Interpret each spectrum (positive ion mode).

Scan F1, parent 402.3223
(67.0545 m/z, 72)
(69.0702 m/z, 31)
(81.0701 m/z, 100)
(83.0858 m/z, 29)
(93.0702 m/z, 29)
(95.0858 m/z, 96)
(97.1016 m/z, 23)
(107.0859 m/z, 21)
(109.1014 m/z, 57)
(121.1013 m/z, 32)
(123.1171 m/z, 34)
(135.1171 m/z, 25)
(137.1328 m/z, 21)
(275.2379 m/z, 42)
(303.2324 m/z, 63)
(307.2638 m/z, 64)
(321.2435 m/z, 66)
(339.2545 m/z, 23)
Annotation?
Likely formula C22H40O5 ([M+NH4]+, ion C22H44NO5+). Estimated probability 0.95. RT 452 s.
Assigned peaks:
- 67.0545: C5H7+
- 69.0702: C5H9+
- 81.0701: C6H9+
- 83.0858: C6H11+
- 93.0702: C7H9+
- 95.0858: C7H11+
- 97.1016: C7H13+
- 107.0859: C8H11+
- 109.1014: C8H13+
- 123.1171: C9H15+
- 135.1171: C10H15+
- 137.1328: C10H17+
- 275.2379: C19H31O+ (loss of C3H13NO4)
- 303.2324: C20H31O2+ (loss of C2H13NO3)
- 307.2638: C20H35O2+ (loss of C2H9NO3)
- 321.2435: C20H33O3+ (loss of C2H11NO2)
- 339.2545: C20H35O4+ (loss of C2H9NO)

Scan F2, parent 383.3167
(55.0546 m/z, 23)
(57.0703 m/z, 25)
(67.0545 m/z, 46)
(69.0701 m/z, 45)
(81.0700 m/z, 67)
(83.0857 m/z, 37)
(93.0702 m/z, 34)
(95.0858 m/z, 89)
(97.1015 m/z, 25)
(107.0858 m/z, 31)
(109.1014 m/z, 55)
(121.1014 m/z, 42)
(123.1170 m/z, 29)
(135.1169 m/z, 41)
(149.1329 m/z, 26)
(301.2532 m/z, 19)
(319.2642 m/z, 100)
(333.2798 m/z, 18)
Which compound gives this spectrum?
Level 3: related to MG 18:3, with +C2H6 (+30.0470 Da). So [M+H]+ of C23H42O4. Treat the relationship as a lead only. RT 453 s.
Assigned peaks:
- 55.0546: C4H7+
- 57.0703: C4H9+
- 67.0545: C5H7+
- 69.0701: C5H9+
- 81.0700: C6H9+
- 83.0857: C6H11+
- 93.0702: C7H9+
- 95.0858: C7H11+
- 97.1015: C7H13+
- 107.0858: C8H11+
- 109.1014: C8H13+
- 123.1170: C9H15+
- 135.1169: C10H15+
- 149.1329: C11H17+

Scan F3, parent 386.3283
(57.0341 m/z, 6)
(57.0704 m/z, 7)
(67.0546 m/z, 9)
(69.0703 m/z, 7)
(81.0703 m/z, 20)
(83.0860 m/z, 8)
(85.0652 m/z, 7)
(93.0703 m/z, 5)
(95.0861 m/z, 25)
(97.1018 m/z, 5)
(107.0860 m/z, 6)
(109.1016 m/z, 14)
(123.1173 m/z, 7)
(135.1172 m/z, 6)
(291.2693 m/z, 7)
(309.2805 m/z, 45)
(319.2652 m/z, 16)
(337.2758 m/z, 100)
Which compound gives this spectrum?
Likely formula C22H40O4 ([M+NH4]+, ion C22H44NO4+). Class: Fatty Acyls. Estimated probability 0.95. RT 458 s.
Assigned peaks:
- 57.0341: C3H5O+
- 57.0704: C4H9+
- 67.0546: C5H7+
- 69.0703: C5H9+
- 81.0703: C6H9+
- 83.0860: C6H11+
- 85.0652: C5H9O+
- 93.0703: C7H9+
- 95.0861: C7H11+
- 97.1018: C7H13+
- 107.0860: C8H11+
- 109.1016: C8H13+
- 123.1173: C9H15+
- 135.1172: C10H15+
- 291.2693: C20H35O+ (loss of C2H9NO3)
- 309.2805: C20H37O2+ (loss of C2H7NO2)
- 319.2652: C21H35O2+ (loss of CH9NO2)
- 337.2758: C21H37O3+ (loss of CH7NO)

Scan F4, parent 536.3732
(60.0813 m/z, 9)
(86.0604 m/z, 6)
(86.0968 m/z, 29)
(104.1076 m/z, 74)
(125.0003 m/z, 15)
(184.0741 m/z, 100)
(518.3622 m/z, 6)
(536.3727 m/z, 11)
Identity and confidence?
Level 3: LPC 19:1 | C27H54NO7P | [M+H]+. Double-bond position and branching are not determined. RT 460 s.
Assigned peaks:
- 60.0813: C3H10N+
- 86.0604: C4H8NO+
- 86.0968: C5H12N+
- 104.1076: C5H14NO+
- 125.0003: C2H6O4P+
- 184.0741: C5H15NO4P+
- 518.3622: C27H53NO6P+ (loss of H2O)
- 536.3727: precursor

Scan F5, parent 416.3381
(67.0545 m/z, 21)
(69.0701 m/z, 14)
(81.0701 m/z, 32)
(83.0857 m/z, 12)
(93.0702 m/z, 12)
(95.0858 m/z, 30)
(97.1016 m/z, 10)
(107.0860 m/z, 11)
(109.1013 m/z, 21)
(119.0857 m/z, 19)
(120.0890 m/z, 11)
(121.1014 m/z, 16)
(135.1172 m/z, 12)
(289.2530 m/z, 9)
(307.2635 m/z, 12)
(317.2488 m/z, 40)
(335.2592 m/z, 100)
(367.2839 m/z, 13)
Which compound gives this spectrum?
Likely formula C23H42O5 ([M+NH4]+, ion C23H46NO5+). Estimated probability 0.95. RT 462 s.
Assigned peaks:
- 67.0545: C5H7+
- 69.0701: C5H9+
- 81.0701: C6H9+
- 83.0857: C6H11+
- 93.0702: C7H9+
- 95.0858: C7H11+
- 97.1016: C7H13+
- 107.0860: C8H11+
- 109.1013: C8H13+
- 119.0857: C9H11+
- 135.1172: C10H15+
- 289.2530: C20H33O+ (loss of C3H13NO4)
- 307.2635: C20H35O2+ (loss of C3H11NO3)
- 317.2488: C21H33O2+ (loss of C2H13NO3)
- 335.2592: C21H35O3+ (loss of C2H11NO2)
- 367.2839: C22H39O4+ (loss of CH7NO)

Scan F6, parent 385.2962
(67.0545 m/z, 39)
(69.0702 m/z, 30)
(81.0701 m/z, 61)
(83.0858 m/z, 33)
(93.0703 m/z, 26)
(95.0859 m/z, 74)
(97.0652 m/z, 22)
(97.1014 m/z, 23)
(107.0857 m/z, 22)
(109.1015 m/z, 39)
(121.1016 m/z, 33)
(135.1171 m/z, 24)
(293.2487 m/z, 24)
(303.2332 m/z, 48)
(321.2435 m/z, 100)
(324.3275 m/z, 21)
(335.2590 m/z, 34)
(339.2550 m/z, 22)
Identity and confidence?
Ion formula C22H41O5+; adduct and structure open. Estimated probability 0.99. RT 465 s.
Assigned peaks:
- 67.0545: C5H7+
- 69.0702: C5H9+
- 81.0701: C6H9+
- 83.0858: C6H11+
- 93.0703: C7H9+
- 95.0859: C7H11+
- 97.0652: C6H9O+
- 97.1014: C7H13+
- 107.0857: C8H11+
- 109.1015: C8H13+
- 135.1171: C10H15+
- 293.2487: C19H33O2+ (loss of C3H8O3)
- 303.2332: C20H31O2+ (loss of C2H10O3)
- 321.2435: C20H33O3+ (loss of C2H8O2)
- 335.2590: C21H35O3+ (loss of CH6O2)
- 339.2550: C20H35O4+ (loss of C2H6O)

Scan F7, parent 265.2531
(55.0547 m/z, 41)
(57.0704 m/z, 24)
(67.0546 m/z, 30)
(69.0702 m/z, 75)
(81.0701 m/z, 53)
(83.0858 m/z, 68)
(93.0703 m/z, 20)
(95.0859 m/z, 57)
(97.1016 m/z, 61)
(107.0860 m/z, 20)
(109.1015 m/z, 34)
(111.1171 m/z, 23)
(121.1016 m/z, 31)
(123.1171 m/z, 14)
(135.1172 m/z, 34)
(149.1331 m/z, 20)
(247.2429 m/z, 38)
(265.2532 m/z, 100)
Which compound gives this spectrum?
Ion formula C18H33O+; adduct and structure open. Class: Fatty Acyls. Estimated probability 1.00. RT 471 s.
Assigned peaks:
- 55.0547: C4H7+
- 57.0704: C4H9+
- 67.0546: C5H7+ (loss of C13H26O)
- 69.0702: C5H9+ (loss of C13H24O)
- 81.0701: C6H9+ (loss of C12H24O)
- 83.0858: C6H11+ (loss of C12H22O)
- 93.0703: C7H9+ (loss of C11H24O)
- 95.0859: C7H11+ (loss of C11H22O)
- 97.1016: C7H13+ (loss of C11H20O)
- 107.0860: C8H11+ (loss of C10H22O)
- 109.1015: C8H13+ (loss of C10H20O)
- 111.1171: C8H15+ (loss of C10H18O)
- 123.1171: C9H15+ (loss of C9H18O)
- 135.1172: C10H15+ (loss of C8H18O)
- 149.1331: C11H17+ (loss of C7H16O)
- 247.2429: C18H31+ (loss of H2O)
- 265.2532: precursor

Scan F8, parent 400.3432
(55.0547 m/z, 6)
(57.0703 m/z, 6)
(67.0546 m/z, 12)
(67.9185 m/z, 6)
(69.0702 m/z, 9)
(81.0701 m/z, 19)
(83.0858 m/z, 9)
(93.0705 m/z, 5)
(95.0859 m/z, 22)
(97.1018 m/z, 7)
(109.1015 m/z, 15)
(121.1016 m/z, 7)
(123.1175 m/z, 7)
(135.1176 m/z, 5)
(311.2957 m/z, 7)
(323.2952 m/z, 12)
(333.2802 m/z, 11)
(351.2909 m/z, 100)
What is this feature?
Likely formula C23H42O4 ([M+NH4]+, ion C23H46NO4+). Estimated probability 0.98. RT 472 s.
Assigned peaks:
- 55.0547: C4H7+
- 57.0703: C4H9+
- 67.0546: C5H7+
- 69.0702: C5H9+
- 81.0701: C6H9+
- 83.0858: C6H11+
- 93.0705: C7H9+
- 95.0859: C7H11+
- 97.1018: C7H13+
- 109.1015: C8H13+
- 123.1175: C9H15+
- 135.1176: C10H15+
- 311.2957: C20H39O2+ (loss of C3H7NO2)
- 323.2952: C21H39O2+ (loss of C2H7NO2)
- 333.2802: C22H37O2+ (loss of CH9NO2)
- 351.2909: C22H39O3+ (loss of CH7NO)

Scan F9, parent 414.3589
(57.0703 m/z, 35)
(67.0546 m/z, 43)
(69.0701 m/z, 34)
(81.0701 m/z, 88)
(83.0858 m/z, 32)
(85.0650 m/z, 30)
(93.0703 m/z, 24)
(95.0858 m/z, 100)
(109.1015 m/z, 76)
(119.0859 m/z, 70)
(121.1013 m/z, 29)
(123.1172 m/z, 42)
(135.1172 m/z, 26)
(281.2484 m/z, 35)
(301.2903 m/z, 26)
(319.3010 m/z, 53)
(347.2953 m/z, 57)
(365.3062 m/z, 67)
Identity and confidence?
Ion formula C24H48NO4+; adduct and structure open. Estimated probability 1.00. RT 474 s.
Assigned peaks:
- 57.0703: C4H9+
- 67.0546: C5H7+
- 69.0701: C5H9+
- 81.0701: C6H9+
- 83.0858: C6H11+
- 85.0650: C5H9O+
- 93.0703: C7H9+
- 95.0858: C7H11+
- 109.1015: C8H13+
- 119.0859: C9H11+
- 123.1172: C9H15+
- 135.1172: C10H15+
- 281.2484: C18H33O2+ (loss of C6H15NO2)
- 301.2903: C22H37+ (loss of C2H11NO4)
- 319.3010: C22H39O+ (loss of C2H9NO3)
- 347.2953: C23H39O2+ (loss of CH9NO2)
- 365.3062: C23H41O3+ (loss of CH7NO)

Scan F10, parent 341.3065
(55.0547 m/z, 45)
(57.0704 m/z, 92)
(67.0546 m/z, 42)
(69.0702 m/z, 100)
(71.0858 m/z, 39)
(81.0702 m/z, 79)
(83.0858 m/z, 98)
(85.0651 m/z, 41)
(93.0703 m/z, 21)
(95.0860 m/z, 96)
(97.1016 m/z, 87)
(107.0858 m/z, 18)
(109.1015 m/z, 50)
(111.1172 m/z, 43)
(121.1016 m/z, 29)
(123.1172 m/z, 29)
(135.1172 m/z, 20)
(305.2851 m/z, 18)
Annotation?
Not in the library, but it fragments like FA 22:1 offset by +1.9793 = +O -CH2. Ion C21H41O3+, neutral C21H40O3. RT 480 s.
Assigned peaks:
- 55.0547: C4H7+
- 57.0704: C4H9+
- 67.0546: C5H7+
- 69.0702: C5H9+
- 71.0858: C5H11+
- 81.0702: C6H9+
- 83.0858: C6H11+
- 85.0651: C5H9O+
- 93.0703: C7H9+
- 95.0860: C7H11+
- 97.1016: C7H13+
- 107.0858: C8H11+
- 109.1015: C8H13+
- 111.1172: C8H15+
- 123.1172: C9H15+
- 135.1172: C10H15+
- 305.2851: C21H37O+ (loss of 2 H2O)

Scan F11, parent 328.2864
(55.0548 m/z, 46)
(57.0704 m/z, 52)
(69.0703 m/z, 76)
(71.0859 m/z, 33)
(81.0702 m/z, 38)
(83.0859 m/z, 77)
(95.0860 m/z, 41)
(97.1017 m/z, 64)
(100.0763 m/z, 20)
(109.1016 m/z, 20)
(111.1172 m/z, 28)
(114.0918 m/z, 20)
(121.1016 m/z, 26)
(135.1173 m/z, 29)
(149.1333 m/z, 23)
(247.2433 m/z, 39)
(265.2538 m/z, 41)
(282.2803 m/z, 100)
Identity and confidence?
Likely formula C19H37NO3 ([M+H]+, ion C19H38NO3+). Estimated probability 0.90. RT 480 s.
Assigned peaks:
- 55.0548: C4H7+
- 57.0704: C4H9+
- 69.0703: C5H9+
- 71.0859: C5H11+
- 81.0702: C6H9+
- 83.0859: C6H11+
- 95.0860: C7H11+
- 97.1017: C7H13+
- 100.0763: C5H10NO+
- 109.1016: C8H13+
- 111.1172: C8H15+
- 114.0918: C6H12NO+
- 135.1173: C10H15+ (loss of C9H23NO3)
- 149.1333: C11H17+ (loss of C8H21NO3)
- 247.2433: C18H31+ (loss of CH7NO3)
- 265.2538: C18H33O+ (loss of CH5NO2)
- 282.2803: C18H36NO+ (loss of CH2O2)

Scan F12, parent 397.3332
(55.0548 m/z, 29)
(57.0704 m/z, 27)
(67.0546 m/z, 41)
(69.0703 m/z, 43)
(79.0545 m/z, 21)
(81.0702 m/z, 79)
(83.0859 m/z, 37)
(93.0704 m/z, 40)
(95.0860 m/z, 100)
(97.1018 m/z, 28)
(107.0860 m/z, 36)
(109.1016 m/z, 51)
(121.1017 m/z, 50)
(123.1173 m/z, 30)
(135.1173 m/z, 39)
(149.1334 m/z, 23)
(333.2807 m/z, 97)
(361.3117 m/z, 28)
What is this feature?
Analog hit: FA 22:1 | [M+H]+ | delta +58.0055 | +C2H2O2. Ion C24H45O4+, neutral C24H44O4. The formula is firmer than the structure. RT 480 s.
Assigned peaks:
- 55.0548: C4H7+
- 57.0704: C4H9+
- 67.0546: C5H7+
- 69.0703: C5H9+
- 79.0545: C6H7+
- 81.0702: C6H9+
- 83.0859: C6H11+
- 93.0704: C7H9+
- 95.0860: C7H11+
- 97.1018: C7H13+
- 107.0860: C8H11+
- 109.1016: C8H13+
- 123.1173: C9H15+
- 135.1173: C10H15+
- 149.1334: C11H17+
- 361.3117: C24H41O2+ (loss of 2 H2O)

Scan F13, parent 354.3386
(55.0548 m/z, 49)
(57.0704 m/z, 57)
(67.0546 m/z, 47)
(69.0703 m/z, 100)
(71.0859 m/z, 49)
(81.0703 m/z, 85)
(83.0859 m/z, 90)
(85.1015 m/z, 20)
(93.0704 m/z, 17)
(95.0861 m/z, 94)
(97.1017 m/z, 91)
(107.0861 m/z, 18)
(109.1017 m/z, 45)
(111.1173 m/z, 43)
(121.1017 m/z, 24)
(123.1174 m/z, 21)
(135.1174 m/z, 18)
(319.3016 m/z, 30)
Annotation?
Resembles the [M+H]+ spectrum of FA 22:1 amide (m/z 338.3417); the precursor differs by +O. Likely C22H43NO2, observed as [M+H]+. Probably an extra oxygen (hydroxylated or oxidized form); the site is not known. Treat the relationship as a lead only. RT 481 s.
Assigned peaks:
- 55.0548: C4H7+
- 57.0704: C4H9+
- 67.0546: C5H7+
- 69.0703: C5H9+
- 71.0859: C5H11+
- 81.0703: C6H9+
- 83.0859: C6H11+
- 85.1015: C6H13+
- 93.0704: C7H9+
- 95.0861: C7H11+
- 97.1017: C7H13+
- 107.0861: C8H11+
- 109.1017: C8H13+
- 111.1173: C8H15+
- 123.1174: C9H15+
- 135.1174: C10H15+
- 319.3016: C22H39O+ (loss of H2O + NH3)

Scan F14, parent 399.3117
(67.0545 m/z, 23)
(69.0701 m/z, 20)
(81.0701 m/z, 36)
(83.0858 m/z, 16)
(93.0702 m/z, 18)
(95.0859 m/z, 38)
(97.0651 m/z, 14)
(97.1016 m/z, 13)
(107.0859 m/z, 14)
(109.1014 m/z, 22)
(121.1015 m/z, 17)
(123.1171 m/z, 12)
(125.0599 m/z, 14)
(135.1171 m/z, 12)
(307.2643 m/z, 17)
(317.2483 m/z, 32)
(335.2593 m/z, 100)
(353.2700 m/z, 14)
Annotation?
Likely formula C23H42O5 ([M+H]+, ion C23H43O5+). Estimated probability 0.90. RT 489 s.
Assigned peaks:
- 67.0545: C5H7+
- 69.0701: C5H9+
- 81.0701: C6H9+
- 83.0858: C6H11+
- 93.0702: C7H9+
- 95.0859: C7H11+
- 97.0651: C6H9O+
- 97.1016: C7H13+
- 107.0859: C8H11+
- 109.1014: C8H13+
- 123.1171: C9H15+
- 125.0599: C7H9O2+
- 135.1171: C10H15+
- 307.2643: C20H35O2+ (loss of C3H8O3)
- 317.2483: C21H33O2+ (loss of C2H10O3)
- 335.2593: C21H35O3+ (loss of C2H8O2)
- 353.2700: C21H37O4+ (loss of C2H6O)
Possible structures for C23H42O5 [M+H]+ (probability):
- CCCCCCCCCCCCCCCC1(OC)C=CC(CC(=O)OC)OO1, p=43%
- not listed, p=57%

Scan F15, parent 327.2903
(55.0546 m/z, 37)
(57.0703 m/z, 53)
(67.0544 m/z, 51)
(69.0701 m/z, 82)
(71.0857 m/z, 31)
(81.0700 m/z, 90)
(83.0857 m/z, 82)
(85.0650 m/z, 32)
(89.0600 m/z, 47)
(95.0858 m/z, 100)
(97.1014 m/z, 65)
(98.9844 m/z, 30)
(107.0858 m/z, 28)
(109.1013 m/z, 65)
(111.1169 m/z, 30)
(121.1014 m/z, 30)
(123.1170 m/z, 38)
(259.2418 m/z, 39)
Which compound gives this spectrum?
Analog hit: MG 18:1 | [M+H-H2O]+ | delta -12.0000 | -C. Ion formula C20H39O3+. The formula is firmer than the structure. RT 493 s.
Assigned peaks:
- 55.0546: C4H7+
- 57.0703: C4H9+
- 67.0544: C5H7+
- 69.0701: C5H9+
- 71.0857: C5H11+
- 81.0700: C6H9+
- 83.0857: C6H11+
- 85.0650: C5H9O+
- 95.0858: C7H11+
- 97.1014: C7H13+
- 107.0858: C8H11+
- 109.1013: C8H13+
- 111.1169: C8H15+
- 123.1170: C9H15+

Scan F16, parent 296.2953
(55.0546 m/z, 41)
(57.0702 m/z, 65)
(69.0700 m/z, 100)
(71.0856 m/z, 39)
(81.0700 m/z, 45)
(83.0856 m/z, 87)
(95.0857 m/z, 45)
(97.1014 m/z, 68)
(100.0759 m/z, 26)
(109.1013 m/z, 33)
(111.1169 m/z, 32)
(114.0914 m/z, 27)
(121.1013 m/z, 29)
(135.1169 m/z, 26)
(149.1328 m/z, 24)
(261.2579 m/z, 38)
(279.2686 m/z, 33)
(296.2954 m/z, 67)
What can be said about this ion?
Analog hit: FA 22:1 amide | [M+H]+ | delta -42.0470 | -C3H6. That gives C19H37NO ([M+H]+). Probably C3H6 fewer (shorter chain); the site is not known. RT 499 s.
Assigned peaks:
- 55.0546: C4H7+
- 57.0702: C4H9+
- 69.0700: C5H9+
- 71.0856: C5H11+
- 81.0700: C6H9+
- 83.0856: C6H11+
- 95.0857: C7H11+
- 97.1014: C7H13+ (loss of C12H25NO)
- 100.0759: C5H10NO+ (loss of C14H28)
- 109.1013: C8H13+ (loss of C11H25NO)
- 111.1169: C8H15+ (loss of C11H23NO)
- 114.0914: C6H12NO+ (loss of C13H26)
- 135.1169: C10H15+ (loss of C9H23NO)
- 149.1328: C11H17+ (loss of C8H21NO)
- 261.2579: C19H33+ (loss of H2O + NH3)
- 279.2686: C19H35O+ (loss of NH3)
- 296.2954: precursor

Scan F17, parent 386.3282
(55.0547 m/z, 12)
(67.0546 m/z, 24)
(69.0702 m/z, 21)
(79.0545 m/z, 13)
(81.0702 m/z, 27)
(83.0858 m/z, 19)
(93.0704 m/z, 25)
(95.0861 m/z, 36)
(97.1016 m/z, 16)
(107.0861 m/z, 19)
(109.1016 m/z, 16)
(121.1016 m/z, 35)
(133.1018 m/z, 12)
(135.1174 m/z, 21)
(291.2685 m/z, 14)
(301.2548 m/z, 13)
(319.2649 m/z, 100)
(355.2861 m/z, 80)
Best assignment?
Likely formula C22H40O4 ([M+NH4]+, ion C22H44NO4+). Estimated probability 0.96. RT 503 s.
Assigned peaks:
- 55.0547: C4H7+
- 67.0546: C5H7+
- 69.0702: C5H9+
- 79.0545: C6H7+
- 81.0702: C6H9+
- 83.0858: C6H11+
- 93.0704: C7H9+
- 95.0861: C7H11+
- 97.1016: C7H13+
- 107.0861: C8H11+
- 109.1016: C8H13+
- 133.1018: C10H13+
- 135.1174: C10H15+
- 291.2685: C20H35O+ (loss of C2H9NO3)
- 319.2649: C21H35O2+ (loss of CH9NO2)
- 355.2861: C21H39O4+ (loss of CH5N)

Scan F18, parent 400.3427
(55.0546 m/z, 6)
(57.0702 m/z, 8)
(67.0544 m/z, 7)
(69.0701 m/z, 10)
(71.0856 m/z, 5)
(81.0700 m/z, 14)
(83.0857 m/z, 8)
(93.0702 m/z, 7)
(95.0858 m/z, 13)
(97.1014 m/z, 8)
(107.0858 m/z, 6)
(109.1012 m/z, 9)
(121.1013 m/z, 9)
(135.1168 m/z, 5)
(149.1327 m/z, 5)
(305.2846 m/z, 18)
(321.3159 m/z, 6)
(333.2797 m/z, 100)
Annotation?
Ion formula C23H46NO4+; adduct and structure open. Estimated probability 1.00. RT 505 s.
Assigned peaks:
- 55.0546: C4H7+
- 57.0702: C4H9+
- 67.0544: C5H7+
- 69.0701: C5H9+
- 71.0856: C5H11+
- 81.0700: C6H9+
- 83.0857: C6H11+
- 93.0702: C7H9+
- 95.0858: C7H11+
- 97.1014: C7H13+
- 107.0858: C8H11+
- 109.1012: C8H13+
- 135.1168: C10H15+
- 149.1327: C11H17+
- 305.2846: C21H37O+ (loss of C2H9NO3)
- 321.3159: C22H41O+ (loss of CH5NO3)
- 333.2797: C22H37O2+ (loss of CH9NO2)

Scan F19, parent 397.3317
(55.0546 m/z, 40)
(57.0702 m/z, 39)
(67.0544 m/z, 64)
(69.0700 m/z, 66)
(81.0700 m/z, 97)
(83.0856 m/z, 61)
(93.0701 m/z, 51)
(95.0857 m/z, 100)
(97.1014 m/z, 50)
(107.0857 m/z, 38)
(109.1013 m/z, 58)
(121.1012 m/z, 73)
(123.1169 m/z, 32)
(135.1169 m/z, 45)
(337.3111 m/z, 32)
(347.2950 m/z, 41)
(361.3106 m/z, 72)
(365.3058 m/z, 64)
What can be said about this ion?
Ion formula C24H45O4+; adduct and structure open. Estimated probability 0.97. RT 506 s.
Assigned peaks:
- 55.0546: C4H7+
- 57.0702: C4H9+
- 67.0544: C5H7+
- 69.0700: C5H9+
- 81.0700: C6H9+
- 83.0856: C6H11+
- 93.0701: C7H9+
- 95.0857: C7H11+
- 97.1014: C7H13+
- 107.0857: C8H11+
- 109.1013: C8H13+
- 123.1169: C9H15+
- 135.1169: C10H15+
- 337.3111: C22H41O2+ (loss of C2H4O2)
- 347.2950: C23H39O2+ (loss of CH6O2)
- 361.3106: C24H41O2+ (loss of 2 H2O)
- 365.3058: C23H41O3+ (loss of CH4O)

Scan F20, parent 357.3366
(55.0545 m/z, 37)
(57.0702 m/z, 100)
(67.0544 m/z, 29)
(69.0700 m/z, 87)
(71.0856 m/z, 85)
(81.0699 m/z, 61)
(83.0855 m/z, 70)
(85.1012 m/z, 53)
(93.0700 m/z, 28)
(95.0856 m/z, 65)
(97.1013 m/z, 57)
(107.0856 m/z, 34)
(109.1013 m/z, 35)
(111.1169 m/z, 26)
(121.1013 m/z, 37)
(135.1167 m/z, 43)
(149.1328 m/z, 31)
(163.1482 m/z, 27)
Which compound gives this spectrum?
Likely formula C22H44O3 ([M+H]+, ion C22H45O3+). Class: Fatty Acyls. Estimated probability 0.99. RT 510 s.
Assigned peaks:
- 55.0545: C4H7+
- 57.0702: C4H9+
- 67.0544: C5H7+
- 69.0700: C5H9+
- 71.0856: C5H11+
- 81.0699: C6H9+
- 83.0855: C6H11+
- 85.1012: C6H13+
- 93.0700: C7H9+
- 95.0856: C7H11+
- 97.1013: C7H13+
- 107.0856: C8H11+
- 109.1013: C8H13+
- 111.1169: C8H15+
- 135.1167: C10H15+
- 149.1328: C11H17+
- 163.1482: C12H19+ (loss of C10H26O3)

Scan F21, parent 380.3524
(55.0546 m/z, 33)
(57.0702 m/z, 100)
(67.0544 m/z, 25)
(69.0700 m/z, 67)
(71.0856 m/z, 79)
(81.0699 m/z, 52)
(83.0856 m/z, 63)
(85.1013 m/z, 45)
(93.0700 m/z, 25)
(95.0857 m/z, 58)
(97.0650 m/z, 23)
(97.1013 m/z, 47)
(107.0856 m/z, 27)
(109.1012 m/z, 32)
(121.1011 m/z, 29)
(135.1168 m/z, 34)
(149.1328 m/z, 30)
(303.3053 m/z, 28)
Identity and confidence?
Best ion formula, uncertain: C24H46NO2+. This ion alone may not settle the call. Estimated probability 0.88. RT 512 s.
Assigned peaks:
- 55.0546: C4H7+
- 57.0702: C4H9+
- 67.0544: C5H7+
- 69.0700: C5H9+
- 71.0856: C5H11+
- 81.0699: C6H9+
- 83.0856: C6H11+
- 85.1013: C6H13+
- 93.0700: C7H9+
- 95.0857: C7H11+
- 97.0650: C6H9O+
- 97.1013: C7H13+
- 107.0856: C8H11+
- 109.1012: C8H13+
- 135.1168: C10H15+
- 149.1328: C11H17+
- 303.3053: C22H39+ (loss of C2H7NO2)

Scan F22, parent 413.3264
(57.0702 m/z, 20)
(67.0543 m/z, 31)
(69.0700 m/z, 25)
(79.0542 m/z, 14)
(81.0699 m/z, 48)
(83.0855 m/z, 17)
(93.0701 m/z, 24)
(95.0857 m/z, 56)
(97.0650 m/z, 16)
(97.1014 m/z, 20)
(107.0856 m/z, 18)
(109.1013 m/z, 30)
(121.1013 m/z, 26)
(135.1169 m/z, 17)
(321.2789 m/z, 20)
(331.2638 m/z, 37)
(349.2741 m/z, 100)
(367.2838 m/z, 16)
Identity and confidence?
Likely formula C24H44O5 ([M+H]+, ion C24H45O5+). Estimated probability 0.87. RT 514 s.
Assigned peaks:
- 57.0702: C4H9+
- 67.0543: C5H7+
- 69.0700: C5H9+
- 79.0542: C6H7+
- 81.0699: C6H9+
- 83.0855: C6H11+
- 93.0701: C7H9+
- 95.0857: C7H11+
- 97.0650: C6H9O+
- 97.1014: C7H13+
- 107.0856: C8H11+
- 109.1013: C8H13+
- 135.1169: C10H15+
- 321.2789: C21H37O2+ (loss of C3H8O3)
- 331.2638: C22H35O2+ (loss of C2H10O3)
- 349.2741: C22H37O3+ (loss of C2H8O2)
- 367.2838: C22H39O4+ (loss of C2H6O)
Possible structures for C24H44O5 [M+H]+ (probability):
- CCCCCCCCCCCCCCCCC1(OC)C=CC(CC(=O)OC)OO1, p=28%
- not listed, p=72%

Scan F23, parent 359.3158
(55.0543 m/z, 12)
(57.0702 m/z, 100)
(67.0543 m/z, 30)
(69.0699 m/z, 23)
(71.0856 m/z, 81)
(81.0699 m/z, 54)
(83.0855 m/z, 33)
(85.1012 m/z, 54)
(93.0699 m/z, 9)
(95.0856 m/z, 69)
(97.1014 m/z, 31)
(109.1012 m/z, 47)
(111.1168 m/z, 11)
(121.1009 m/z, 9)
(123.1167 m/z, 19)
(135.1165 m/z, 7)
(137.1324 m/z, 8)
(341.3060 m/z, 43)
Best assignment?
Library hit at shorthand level: MG 18:0 | C21H42O4 | [M+H]+. Branching and the place of the chain on the backbone are not determined. Compound class: monoacylglycerol. RT 523 s.
Assigned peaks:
- 55.0543: C4H7+
- 57.0702: C4H9+
- 67.0543: C5H7+
- 69.0699: C5H9+
- 71.0856: C5H11+
- 81.0699: C6H9+
- 83.0855: C6H11+
- 85.1012: C6H13+
- 93.0699: C7H9+
- 95.0856: C7H11+
- 97.1014: C7H13+
- 109.1012: C8H13+
- 111.1168: C8H15+
- 123.1167: C9H15+
- 135.1165: C10H15+
- 137.1324: C10H17+
- 341.3060: C21H41O3+ (loss of H2O)

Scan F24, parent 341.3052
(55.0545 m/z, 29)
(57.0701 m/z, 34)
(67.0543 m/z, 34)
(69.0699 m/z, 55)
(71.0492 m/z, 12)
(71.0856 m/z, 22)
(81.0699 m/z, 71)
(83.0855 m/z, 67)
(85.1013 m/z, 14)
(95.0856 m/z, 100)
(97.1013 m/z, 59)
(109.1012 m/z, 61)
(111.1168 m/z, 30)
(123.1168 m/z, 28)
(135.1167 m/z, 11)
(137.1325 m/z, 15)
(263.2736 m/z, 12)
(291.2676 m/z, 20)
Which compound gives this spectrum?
Ion formula C21H41O3+; adduct and structure open. Estimated probability 1.00. RT 529 s.
Assigned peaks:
- 55.0545: C4H7+
- 57.0701: C4H9+
- 67.0543: C5H7+
- 69.0699: C5H9+
- 71.0492: C4H7O+
- 71.0856: C5H11+
- 81.0699: C6H9+
- 83.0855: C6H11+
- 85.1013: C6H13+
- 95.0856: C7H11+
- 97.1013: C7H13+
- 109.1012: C8H13+
- 111.1168: C8H15+
- 123.1168: C9H15+
- 135.1167: C10H15+
- 137.1325: C10H17+
- 263.2736: C19H35+ (loss of C2H6O3)
- 291.2676: C20H35O+ (loss of CH6O2)
Possible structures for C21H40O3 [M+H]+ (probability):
- (2-heptadec-8-enyl-1,3-dioxolan-4-yl)methanol, CCCCCCCCC=CCCCCCCCC1OCC(CO)O1, p=9%
- not listed, p=91%

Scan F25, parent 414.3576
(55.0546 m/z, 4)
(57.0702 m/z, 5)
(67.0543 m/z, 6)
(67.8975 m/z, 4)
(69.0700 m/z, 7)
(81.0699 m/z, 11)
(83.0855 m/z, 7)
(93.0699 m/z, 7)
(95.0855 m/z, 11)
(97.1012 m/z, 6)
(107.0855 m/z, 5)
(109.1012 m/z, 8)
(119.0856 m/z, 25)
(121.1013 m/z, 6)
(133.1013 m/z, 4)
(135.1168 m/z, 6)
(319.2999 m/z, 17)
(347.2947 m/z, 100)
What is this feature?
Likely formula C24H44O4 ([M+NH4]+, ion C24H48NO4+). Estimated probability 0.98. RT 529 s.
Assigned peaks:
- 55.0546: C4H7+
- 57.0702: C4H9+
- 67.0543: C5H7+
- 69.0700: C5H9+
- 81.0699: C6H9+
- 83.0855: C6H11+
- 93.0699: C7H9+
- 95.0855: C7H11+
- 97.1012: C7H13+
- 107.0855: C8H11+
- 109.1012: C8H13+
- 119.0856: C9H11+
- 133.1013: C10H13+
- 135.1168: C10H15+
- 319.2999: C22H39O+ (loss of C2H9NO3)
- 347.2947: C23H39O2+ (loss of CH9NO2)

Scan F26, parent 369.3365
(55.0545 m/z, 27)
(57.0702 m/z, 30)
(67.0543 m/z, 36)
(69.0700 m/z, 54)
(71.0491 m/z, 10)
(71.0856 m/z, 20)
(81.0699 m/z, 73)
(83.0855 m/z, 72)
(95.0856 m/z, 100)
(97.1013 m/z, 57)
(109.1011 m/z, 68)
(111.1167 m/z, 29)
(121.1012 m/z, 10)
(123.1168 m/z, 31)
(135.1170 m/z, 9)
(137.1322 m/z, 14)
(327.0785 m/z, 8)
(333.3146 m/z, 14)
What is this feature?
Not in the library, but it fragments like FA 22:1 offset by +30.0106 = +CH2O. So [M+H]+ of C23H44O3. RT 532 s.
Assigned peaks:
- 55.0545: C4H7+
- 57.0702: C4H9+
- 67.0543: C5H7+
- 69.0700: C5H9+
- 71.0491: C4H7O+
- 71.0856: C5H11+
- 81.0699: C6H9+
- 83.0855: C6H11+
- 95.0856: C7H11+
- 97.1013: C7H13+
- 109.1011: C8H13+
- 111.1167: C8H15+
- 123.1168: C9H15+
- 135.1170: C10H15+
- 137.1322: C10H17+
- 333.3146: C23H41O+ (loss of 2 H2O)

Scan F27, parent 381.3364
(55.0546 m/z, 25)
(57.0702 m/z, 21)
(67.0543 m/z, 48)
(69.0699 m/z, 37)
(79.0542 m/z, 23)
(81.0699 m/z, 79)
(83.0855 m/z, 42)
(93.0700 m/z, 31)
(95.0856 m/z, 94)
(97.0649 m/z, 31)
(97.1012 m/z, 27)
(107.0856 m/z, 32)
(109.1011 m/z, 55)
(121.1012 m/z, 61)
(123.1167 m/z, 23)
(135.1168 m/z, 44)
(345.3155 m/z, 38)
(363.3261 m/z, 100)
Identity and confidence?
Ion formula C24H45O3+; adduct and structure open. Class: Fatty Acyls. Estimated probability 0.99. RT 533 s.
Assigned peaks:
- 55.0546: C4H7+
- 57.0702: C4H9+
- 67.0543: C5H7+
- 69.0699: C5H9+
- 79.0542: C6H7+
- 81.0699: C6H9+
- 83.0855: C6H11+
- 93.0700: C7H9+
- 95.0856: C7H11+
- 97.0649: C6H9O+
- 97.1012: C7H13+
- 107.0856: C8H11+
- 109.1011: C8H13+
- 123.1167: C9H15+
- 135.1168: C10H15+
- 345.3155: C24H41O+ (loss of 2 H2O)
- 363.3261: C24H43O2+ (loss of H2O)

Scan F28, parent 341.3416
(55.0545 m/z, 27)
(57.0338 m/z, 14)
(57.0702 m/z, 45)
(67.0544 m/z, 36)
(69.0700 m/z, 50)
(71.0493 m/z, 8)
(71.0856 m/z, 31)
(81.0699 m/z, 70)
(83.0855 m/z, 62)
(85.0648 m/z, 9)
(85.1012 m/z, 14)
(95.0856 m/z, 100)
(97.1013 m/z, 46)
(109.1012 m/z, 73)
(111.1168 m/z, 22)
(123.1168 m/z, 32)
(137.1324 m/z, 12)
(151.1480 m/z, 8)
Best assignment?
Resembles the [M+H]+ spectrum of FA 22:1 (m/z 339.3258); the precursor differs by +H2. So [M+H]+ of C22H44O2. Reads as two more hydrogens (a reduced form). The formula is firmer than the structure. RT 539 s.
Assigned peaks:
- 55.0545: C4H7+
- 57.0338: C3H5O+
- 57.0702: C4H9+
- 67.0544: C5H7+
- 69.0700: C5H9+
- 71.0493: C4H7O+
- 71.0856: C5H11+
- 81.0699: C6H9+
- 83.0855: C6H11+
- 85.0648: C5H9O+
- 85.1012: C6H13+
- 95.0856: C7H11+
- 97.1013: C7H13+
- 109.1012: C8H13+
- 111.1168: C8H15+
- 123.1168: C9H15+
- 137.1324: C10H17+
- 151.1480: C11H19+ (loss of C11H26O2)

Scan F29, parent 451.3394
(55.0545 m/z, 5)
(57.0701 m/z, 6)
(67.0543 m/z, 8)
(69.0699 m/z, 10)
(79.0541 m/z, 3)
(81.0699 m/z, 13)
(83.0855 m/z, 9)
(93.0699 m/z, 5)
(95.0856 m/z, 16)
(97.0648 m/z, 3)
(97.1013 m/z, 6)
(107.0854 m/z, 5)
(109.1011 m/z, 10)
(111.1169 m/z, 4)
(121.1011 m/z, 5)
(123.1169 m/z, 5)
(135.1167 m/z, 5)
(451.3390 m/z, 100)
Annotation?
Ion formula C25H48NaO5+; adduct and structure open. This ion alone may not settle the call. Estimated probability 0.93. RT 542 s.
Assigned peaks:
- 55.0545: C4H7+
- 57.0701: C4H9+
- 67.0543: C5H7+
- 69.0699: C5H9+
- 79.0541: C6H7+
- 81.0699: C6H9+
- 83.0855: C6H11+
- 93.0699: C7H9+
- 95.0856: C7H11+
- 97.0648: C6H9O+
- 97.1013: C7H13+
- 107.0854: C8H11+
- 109.1011: C8H13+
- 111.1169: C8H15+
- 123.1169: C9H15+
- 135.1167: C10H15+
- 451.3390: precursor

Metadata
Source given for the study: community of organisms
Instrument: Q Exactive Plus
Preparation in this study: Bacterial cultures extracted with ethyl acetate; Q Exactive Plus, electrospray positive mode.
Extract: ethyl acetate
Material: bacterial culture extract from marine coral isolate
Method: Q Exactive Plus, positive ESI
Data set: 18 Bacterial Strains 03092020
Tags: marine, bacteria
MassIVE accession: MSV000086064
